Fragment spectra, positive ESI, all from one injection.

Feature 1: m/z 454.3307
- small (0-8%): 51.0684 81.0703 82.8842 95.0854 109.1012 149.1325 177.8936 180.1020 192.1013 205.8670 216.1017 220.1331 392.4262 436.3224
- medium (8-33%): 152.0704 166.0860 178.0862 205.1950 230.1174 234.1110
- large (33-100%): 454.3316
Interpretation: The ion is C29H44NO3+. RT = 7.9 min.
Peaks: 81.0703: C6H9+; 95.0854: C7H11+; 109.1012: C8H13+; 149.1325: C11H17+; 152.0704: C8H10NO2+; 166.0860: C9H12NO2+; 178.0862: C10H12NO2+; 180.1020: C10H14NO2+; 192.1013: C11H14NO2+; 205.1950: C15H25+; 216.1017: C13H14NO2+; 220.1331: C13H18NO2+; 230.1174: C14H16NO2+; 454.3316: precursor

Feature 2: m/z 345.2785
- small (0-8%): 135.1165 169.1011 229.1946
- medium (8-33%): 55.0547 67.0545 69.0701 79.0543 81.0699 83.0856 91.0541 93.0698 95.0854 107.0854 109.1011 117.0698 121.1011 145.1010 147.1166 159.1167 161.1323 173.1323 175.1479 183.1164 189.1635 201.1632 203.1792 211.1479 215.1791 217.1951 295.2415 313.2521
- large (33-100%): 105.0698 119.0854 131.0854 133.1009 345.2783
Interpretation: The ion is C23H37O2+. RT = 7.9 min.
Peaks: 55.0547: C4H7+; 67.0545: C5H7+; 69.0701: C5H9+; 79.0543: C6H7+; 81.0699: C6H9+; 83.0856: C6H11+; 91.0541: C7H7+; 93.0698: C7H9+; 95.0854: C7H11+; 105.0698: C8H9+; 107.0854: C8H11+; 109.1011: C8H13+; 117.0698: C9H9+; 119.0854: C9H11+; 121.1011: C9H13+; 133.1009: C10H13+; 135.1165: C10H15+; 145.1010: C11H13+; 147.1166: C11H15+; 159.1167: C12H15+; 161.1323: C12H17+; 169.1011: C13H13+; 173.1323: C13H17+; 175.1479: C13H19+; 183.1164: C14H15+; 189.1635: C14H21+; 201.1632: C15H21+; 203.1792: C15H23+; 215.1791: C16H23+; 217.1951: C16H25+; 229.1946: C17H25+; 295.2415: C22H31+; 313.2521: C22H33O+; 345.2783: precursor

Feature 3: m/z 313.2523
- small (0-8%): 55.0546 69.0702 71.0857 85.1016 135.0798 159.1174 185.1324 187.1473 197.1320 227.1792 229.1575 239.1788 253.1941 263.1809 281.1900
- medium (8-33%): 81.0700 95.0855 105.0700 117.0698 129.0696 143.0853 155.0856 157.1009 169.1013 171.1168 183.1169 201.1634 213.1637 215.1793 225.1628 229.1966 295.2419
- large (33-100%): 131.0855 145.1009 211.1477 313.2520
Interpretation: The ion is C22H33O+. RT = 7.9 min.
Peaks: 55.0546: C4H7+; 69.0702: C5H9+; 71.0857: C5H11+; 81.0700: C6H9+; 85.1016: C6H13+; 95.0855: C7H11+; 105.0700: C8H9+; 117.0698: C9H9+; 129.0696: C10H9+; 135.0798: C9H11O+; 143.0853: C11H11+; 145.1009: C11H13+; 155.0856: C12H11+; 157.1009: C12H13+; 159.1174: C12H15+; 169.1013: C13H13+; 171.1168: C13H15+; 183.1169: C14H15+; 185.1324: C14H17+; 187.1473: C14H19+; 197.1320: C15H17+; 201.1634: C15H21+; 211.1477: C16H19+; 213.1637: C16H21+; 215.1793: C16H23+; 225.1628: C17H21+; 227.1792: C17H23+; 229.1575: C16H21O+; 239.1788: C18H23+; 253.1941: C19H25+; 295.2419: C22H31+; 313.2520: precursor

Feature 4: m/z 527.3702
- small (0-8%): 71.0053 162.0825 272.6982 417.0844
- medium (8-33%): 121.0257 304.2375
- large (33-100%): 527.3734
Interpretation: Unassigned. RT = 8.0 min

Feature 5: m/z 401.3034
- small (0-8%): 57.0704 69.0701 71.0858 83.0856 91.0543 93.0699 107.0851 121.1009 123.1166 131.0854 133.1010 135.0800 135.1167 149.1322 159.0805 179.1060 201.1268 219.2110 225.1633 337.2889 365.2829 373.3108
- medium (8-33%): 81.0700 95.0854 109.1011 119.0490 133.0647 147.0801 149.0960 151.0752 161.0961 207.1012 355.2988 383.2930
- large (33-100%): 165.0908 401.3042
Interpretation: Ion formula probably C26H41O3+. RT = 8.1 min.
Peaks: 57.0704: C4H9+; 69.0701: C5H9+; 71.0858: C5H11+; 81.0700: C6H9+; 83.0856: C6H11+; 91.0543: C7H7+; 93.0699: C7H9+; 95.0854: C7H11+; 107.0851: C8H11+; 109.1011: C8H13+; 119.0490: C8H7O+; 121.1009: C9H13+; 123.1166: C9H15+; 133.0647: C9H9O+; 133.1010: C10H13+; 135.0800: C9H11O+; 135.1167: C10H15+; 147.0801: C10H11O+; 149.0960: C10H13O+; 149.1322: C11H17+; 151.0752: C9H11O2+; 159.0805: C11H11O+; 161.0961: C11H13O+; 165.0908: C10H13O2+; 179.1060: C11H15O2+; 201.1268: C14H17O+; 207.1012: C12H15O3+; 219.2110: C16H27+; 225.1633: C17H21+; 337.2889: C25H37+; 355.2988: C25H39O+; 365.2829: C26H37O+; 373.3108: C25H41O2+; 383.2930: C26H39O2+; 401.3042: precursor

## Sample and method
Source given for the study: environmental samples
Mass spectrometer: Q Exactive
Method: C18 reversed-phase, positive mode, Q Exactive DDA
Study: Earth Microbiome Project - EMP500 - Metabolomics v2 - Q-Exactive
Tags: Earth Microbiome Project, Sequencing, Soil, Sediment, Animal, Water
